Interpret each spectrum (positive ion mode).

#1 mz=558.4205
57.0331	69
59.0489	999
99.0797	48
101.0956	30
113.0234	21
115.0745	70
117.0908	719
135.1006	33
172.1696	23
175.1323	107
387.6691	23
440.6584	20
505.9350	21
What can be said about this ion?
Best structure, with high confidence: PPG (9), CC(O)COC(C)COC(C)COC(C)COC(C)COC(C)COC(C)COC(C)COC(C)CO (C27H56O10, [M+NH4]+). Class: Organooxygen compounds. Confidence 0.96. RT = 845 s.
Candidates for C27H56O10 [M+NH4]+, with the chance of each: 0.96 PPG (9), CC(O)COC(C)COC(C)COC(C)COC(C)COC(C)COC(C)COC(C)COC(C)CO; 0.04 other
Peaks: 57.0331 = C3H5O+; 59.0489 = C3H7O+; 99.0797 = C6H11O+; 115.0745 = C6H11O2+; 117.0908 = C6H13O2+; 175.1323 = C9H19O3+

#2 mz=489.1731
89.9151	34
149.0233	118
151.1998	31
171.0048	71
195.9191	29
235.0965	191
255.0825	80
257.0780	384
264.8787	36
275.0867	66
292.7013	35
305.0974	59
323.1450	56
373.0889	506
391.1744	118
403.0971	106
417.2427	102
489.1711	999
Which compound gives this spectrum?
C23H30NaO10+; most likely C23H30O10 as [M+Na]+. No structure assigned. Confidence 0.94. RT = 847 s.
Peaks: 149.0233 = C8H5O3+; 235.0965 = C13H15O4+; 255.0825 = C10H16NaO6+; 257.0780 = C13H14NaO4+; 323.1450 = C15H24NaO6+; 373.0889 = C17H18NaO8+; 391.1744 = C21H27O7+ (loss of C2H3NaO3); 489.1711 = precursor

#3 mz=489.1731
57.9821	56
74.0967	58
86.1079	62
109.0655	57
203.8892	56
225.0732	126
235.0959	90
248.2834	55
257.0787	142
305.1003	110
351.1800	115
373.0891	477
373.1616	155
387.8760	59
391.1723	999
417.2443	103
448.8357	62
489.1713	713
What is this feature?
C23H30NaO10+; most likely C23H30O10 as [M+Na]+. No structure assigned. Confidence 0.94. RT = 856 s.
Peaks: 109.0655 = C7H9O+; 225.0732 = C9H14NaO5+; 235.0959 = C13H15O4+; 257.0787 = C13H14NaO4+; 351.1800 = C19H27O6+; 373.0891 = C17H18NaO8+; 373.1616 = C19H26NaO6+; 391.1723 = C19H28NaO7+ (loss of C4H2O3); 489.1713 = precursor

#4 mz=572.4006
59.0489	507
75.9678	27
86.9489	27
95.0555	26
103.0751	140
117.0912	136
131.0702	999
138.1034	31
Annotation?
C27H58NO11+; most likely C27H54O11 as [M+NH4]+. No structure assigned. Confidence 0.99. RT = 859 s.
Candidates for C27H54O11 [M+NH4]+, with the chance of each: 0.10 CC(O)COC(C)COC(C)COC(C)COC(C)COC(C)COC(C)COC(C)COC(C)C(=O)O (in silico); 0.08 CC(O)COC(C)COC(C)COC(C)C(=O)OC(C)COC(C)COC(C)COC(C)COC(C)CO; 0.07 CC(O)COC(C)COC(C)COC(C)COC(C)COC(C)COC(C)COC(C)COCCC(=O)O; 0.75 other
Peaks: 59.0489 = C3H7O+; 103.0751 = C5H11O2+; 117.0912 = C6H13O2+; 131.0702 = C6H11O3+

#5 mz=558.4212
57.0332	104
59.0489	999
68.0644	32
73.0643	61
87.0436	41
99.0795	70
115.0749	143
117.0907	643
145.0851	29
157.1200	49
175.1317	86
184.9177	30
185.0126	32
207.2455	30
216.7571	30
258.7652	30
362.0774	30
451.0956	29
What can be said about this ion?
Best structure, with high confidence: PPG (9), CC(O)COC(C)COC(C)COC(C)COC(C)COC(C)COC(C)COC(C)COC(C)CO (C27H56O10, [M+NH4]+). Class: Organooxygen compounds. Confidence 0.95. RT = 862 s.
Candidates for C27H56O10 [M+NH4]+, with the chance of each: 0.95 PPG (9), CC(O)COC(C)COC(C)COC(C)COC(C)COC(C)COC(C)COC(C)COC(C)CO; 0.05 other
Peaks: 57.0332 = C3H5O+; 59.0489 = C3H7O+; 73.0643 = C4H9O+; 87.0436 = C4H7O2+; 99.0795 = C6H11O+; 115.0749 = C6H11O2+; 117.0907 = C6H13O2+; 175.1317 = C9H19O3+

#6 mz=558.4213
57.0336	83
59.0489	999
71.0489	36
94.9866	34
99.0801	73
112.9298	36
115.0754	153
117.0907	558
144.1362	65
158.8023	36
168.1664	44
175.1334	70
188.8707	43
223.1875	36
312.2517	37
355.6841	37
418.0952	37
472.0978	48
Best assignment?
Best structure, with high confidence: PPG (9), CC(O)COC(C)COC(C)COC(C)COC(C)COC(C)COC(C)COC(C)COC(C)CO (C27H56O10, [M+NH4]+). Class: Organooxygen compounds. Confidence 0.95. RT = 863 s.
Candidates for C27H56O10 [M+NH4]+, with the chance of each: 0.95 PPG (9), CC(O)COC(C)COC(C)COC(C)COC(C)COC(C)COC(C)COC(C)COC(C)CO; 0.05 other
Peaks: 57.0336 = C3H5O+; 59.0489 = C3H7O+; 99.0801 = C6H11O+; 115.0754 = C6H11O2+; 117.0907 = C6H13O2+; 175.1334 = C9H19O3+

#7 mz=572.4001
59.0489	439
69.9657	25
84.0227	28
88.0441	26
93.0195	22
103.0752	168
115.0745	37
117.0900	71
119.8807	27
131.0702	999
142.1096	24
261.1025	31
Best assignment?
C27H58NO11+; most likely C27H54O11 as [M+NH4]+. No structure assigned. Confidence 0.98. RT = 866 s.
Candidates for C27H54O11 [M+NH4]+, with the chance of each: 0.10 CC(O)COC(C)COC(C)COC(C)COC(C)COC(C)COC(C)COC(C)COC(C)C(=O)O (in silico); 0.08 CC(O)COC(C)COC(C)COC(C)C(=O)OC(C)COC(C)COC(C)COC(C)COC(C)CO; 0.07 CC(O)COC(C)COC(C)COC(C)COC(C)COC(C)COC(C)COC(C)COCCC(=O)O; 0.75 other
Peaks: 59.0489 = C3H7O+; 103.0752 = C5H11O2+; 117.0900 = C6H13O2+; 131.0702 = C6H11O3+

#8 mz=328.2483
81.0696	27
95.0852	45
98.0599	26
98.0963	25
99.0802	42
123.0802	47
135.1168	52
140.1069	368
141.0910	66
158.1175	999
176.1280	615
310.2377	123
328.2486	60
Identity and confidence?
C18H33NO4, [M+H]+, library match (level 2). SMILES O=C1CCCCCCCC(C)OC(=O)CC(O)C(CC(C)C)N1. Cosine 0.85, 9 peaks. RT = 870 s.
Peaks: 123.0802 = C8H11O+; 135.1168 = C10H15+; 140.1069 = C8H14NO+; 158.1175 = C8H16NO2+; 176.1280 = C8H18NO3+; 310.2377 = C18H32NO3+ (loss of H2O); 328.2486 = precursor

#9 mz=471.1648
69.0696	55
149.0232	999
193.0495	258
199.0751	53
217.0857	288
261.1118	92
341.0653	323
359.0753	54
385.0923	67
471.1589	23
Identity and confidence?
Tentative composition C25H27O9+. This ion alone may not settle the call. Confidence 0.73. RT = 873 s.
Peaks: 69.0696 = C5H9+; 149.0232 = C8H5O3+; 193.0495 = C10H9O4+; 199.0751 = C13H11O2+; 217.0857 = C13H13O3+; 261.1118 = C15H17O4+; 341.0653 = C18H13O7+; 359.0753 = C18H15O8+; 471.1589 = precursor

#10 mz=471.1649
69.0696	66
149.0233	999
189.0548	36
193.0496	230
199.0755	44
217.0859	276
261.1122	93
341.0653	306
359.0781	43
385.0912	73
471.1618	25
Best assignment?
Tentative composition C25H27O9+. This ion alone may not settle the call. Confidence 0.81. RT = 874 s.
Peaks: 69.0696 = C5H9+; 149.0233 = C8H5O3+; 193.0496 = C10H9O4+; 199.0755 = C13H11O2+; 217.0859 = C13H13O3+; 261.1122 = C15H17O4+; 341.0653 = C18H13O7+; 385.0912 = C20H17O8+ (loss of C5H10O); 471.1618 = precursor

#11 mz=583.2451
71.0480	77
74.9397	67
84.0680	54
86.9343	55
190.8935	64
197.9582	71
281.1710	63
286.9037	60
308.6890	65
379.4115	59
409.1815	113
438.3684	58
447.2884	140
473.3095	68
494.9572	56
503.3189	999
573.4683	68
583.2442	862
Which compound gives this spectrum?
Not annotated. RT = 881 s

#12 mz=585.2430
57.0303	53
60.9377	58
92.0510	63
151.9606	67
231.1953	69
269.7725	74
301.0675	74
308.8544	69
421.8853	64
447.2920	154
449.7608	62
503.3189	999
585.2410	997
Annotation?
Unknown. RT = 882 s

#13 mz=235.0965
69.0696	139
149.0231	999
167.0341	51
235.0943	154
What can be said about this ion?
Ion formula C13H15O4+; adduct and structure open. Confidence 0.99. RT = 884 s.
Peaks: 69.0696 = C5H9+; 149.0231 = C8H5O3+ (loss of C5H10O); 167.0341 = C8H7O4+ (loss of C5H8); 235.0943 = precursor

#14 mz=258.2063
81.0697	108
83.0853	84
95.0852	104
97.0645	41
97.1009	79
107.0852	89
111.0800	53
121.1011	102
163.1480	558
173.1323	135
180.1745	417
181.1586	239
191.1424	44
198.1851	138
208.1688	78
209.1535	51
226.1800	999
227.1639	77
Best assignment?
C14H28NO3+; most likely C14H27NO3 as [M+H]+. No structure assigned. Class: Fatty Acyls. Confidence 0.99. RT = 887 s.
Candidates for C14H27NO3 [M+H]+, with the chance of each: 0.09 COC(=O)CCCCCCCCCCCC(N)=O (in silico); 0.03 14-amino-14-oxotetradecanoic acid, NC(=O)CCCCCCCCCCCCC(=O)O (in silico); 0.88 other
Peaks: 81.0697 = C6H9+; 83.0853 = C6H11+; 95.0852 = C7H11+; 97.0645 = C6H9O+; 97.1009 = C7H13+; 107.0852 = C8H11+; 111.0800 = C7H11O+; 121.1011 = C9H13+; 163.1480 = C12H19+ (loss of C2H9NO3); 173.1323 = C13H17+ (loss of CH11NO3); 180.1745 = C12H22N+ (loss of C2H6O3); 181.1586 = C12H21O+ (loss of C2H7NO2); 191.1424 = C13H19O+ (loss of CH9NO2); 198.1851 = C12H24NO+ (loss of C2H4O2); 208.1688 = C13H22NO+ (loss of CH6O2); 209.1535 = C13H21O2+ (loss of CH7NO); 226.1800 = C13H24NO2+ (loss of CH4O); 227.1639 = C13H23O3+ (loss of CH5N)

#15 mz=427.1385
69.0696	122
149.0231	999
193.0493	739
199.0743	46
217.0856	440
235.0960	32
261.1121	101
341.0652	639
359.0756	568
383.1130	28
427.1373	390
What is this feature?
C23H23O8+; most likely C23H22O8 as [M+H]+. No structure assigned. Confidence 0.81. RT = 890 s.
Peaks: 69.0696 = C5H9+; 149.0231 = C8H5O3+; 193.0493 = C10H9O4+; 199.0743 = C13H11O2+; 217.0856 = C13H13O3+; 261.1121 = C15H17O4+; 341.0652 = C18H13O7+ (loss of C5H10O); 359.0756 = C18H15O8+ (loss of C5H8); 427.1373 = precursor

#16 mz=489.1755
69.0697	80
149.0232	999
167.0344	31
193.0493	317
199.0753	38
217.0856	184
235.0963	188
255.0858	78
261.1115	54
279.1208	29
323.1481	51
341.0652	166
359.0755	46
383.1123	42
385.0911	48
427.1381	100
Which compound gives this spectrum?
Ion formula C25H29O10+; adduct and structure open. Confidence 0.93. RT = 893 s.
Peaks: 69.0697 = C5H9+; 149.0232 = C8H5O3+; 193.0493 = C10H9O4+; 217.0856 = C13H13O3+; 235.0963 = C13H15O4+; 255.0858 = C12H15O6+; 261.1115 = C15H17O4+; 323.1481 = C17H23O6+; 341.0652 = C18H13O7+; 359.0755 = C18H15O8+; 383.1123 = C21H19O7+; 385.0911 = C20H17O8+; 427.1381 = C23H23O8+ (loss of C2H6O2)

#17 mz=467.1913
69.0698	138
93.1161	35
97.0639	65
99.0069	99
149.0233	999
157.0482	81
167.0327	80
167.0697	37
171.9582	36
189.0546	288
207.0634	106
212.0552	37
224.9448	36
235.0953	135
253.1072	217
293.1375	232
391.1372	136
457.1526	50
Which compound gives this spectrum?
Ion formula C23H31O10+; adduct and structure open. Confidence 0.95. RT = 903 s.
Peaks: 69.0698 = C5H9+; 97.0639 = C6H9O+; 99.0069 = C4H3O3+; 149.0233 = C8H5O3+; 167.0327 = C8H7O4+; 189.0546 = C11H9O3+; 235.0953 = C13H15O4+; 253.1072 = C13H17O5+; 293.1375 = C16H21O5+; 391.1372 = C20H23O8+ (loss of C3H8O2)

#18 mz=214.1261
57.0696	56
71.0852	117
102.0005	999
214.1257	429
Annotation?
Best structure, with high confidence: Octhilinone, CCCCCCCCn1sccc1=O (C11H19NOS, [M+H]+). Confidence 0.97. RT = 911 s.
Candidates for C11H19NOS [M+H]+, with the chance of each: 0.97 Octhilinone, CCCCCCCCn1sccc1=O; 0.03 other
Peaks: 57.0696 = C4H9+ (*CCCC); 71.0852 = C5H11+ (*CCCCC); 102.0005 = C3H4NOS+; 214.1257 = precursor

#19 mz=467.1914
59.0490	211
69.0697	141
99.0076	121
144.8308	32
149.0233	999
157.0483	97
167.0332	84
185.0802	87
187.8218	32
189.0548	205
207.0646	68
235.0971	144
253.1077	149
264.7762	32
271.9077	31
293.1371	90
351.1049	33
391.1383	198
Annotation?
Ion formula C23H31O10+; adduct and structure open. Confidence 0.95. RT = 911 s.
Peaks: 59.0490 = C3H7O+; 69.0697 = C5H9+; 99.0076 = C4H3O3+; 149.0233 = C8H5O3+; 157.0483 = C7H9O4+; 167.0332 = C8H7O4+; 185.0802 = C9H13O4+; 189.0548 = C11H9O3+; 207.0646 = C11H11O4+; 293.1371 = C16H21O5+; 391.1383 = C20H23O8+ (loss of C3H8O2)

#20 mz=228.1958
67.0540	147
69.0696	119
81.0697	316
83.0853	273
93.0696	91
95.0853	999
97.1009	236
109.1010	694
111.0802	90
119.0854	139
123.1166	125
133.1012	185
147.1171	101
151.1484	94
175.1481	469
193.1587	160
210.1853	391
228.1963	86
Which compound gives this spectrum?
Ion formula C13H26NO2+; adduct and structure open. Class: Fatty Acyls. Confidence 1.00. RT = 918 s.
Peaks: 67.0540 = C5H7+; 69.0696 = C5H9+; 81.0697 = C6H9+; 83.0853 = C6H11+; 93.0696 = C7H9+; 95.0853 = C7H11+; 97.1009 = C7H13+; 109.1010 = C8H13+; 111.0802 = C7H11O+; 119.0854 = C9H11+; 123.1166 = C9H15+; 133.1012 = C10H13+ (loss of C3H13NO2); 147.1171 = C11H15+ (loss of C2H11NO2); 151.1484 = C11H19+ (loss of C2H7NO2); 175.1481 = C13H19+ (loss of 2 H2O + NH3); 193.1587 = C13H21O+ (loss of H2O + NH3); 210.1853 = C13H24NO+ (loss of H2O); 228.1963 = precursor

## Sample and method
Source given for the study: environmental samples
Acquired on: Q Exactive
Preparation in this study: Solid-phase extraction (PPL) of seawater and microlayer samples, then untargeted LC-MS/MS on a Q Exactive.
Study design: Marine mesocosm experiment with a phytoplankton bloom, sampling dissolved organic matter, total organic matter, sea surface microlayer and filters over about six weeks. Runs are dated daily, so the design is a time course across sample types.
Sample metadata: material: sea surface microlayer; setting: seaspray mesocosm; extract: solid-phase extraction (PPL)
Data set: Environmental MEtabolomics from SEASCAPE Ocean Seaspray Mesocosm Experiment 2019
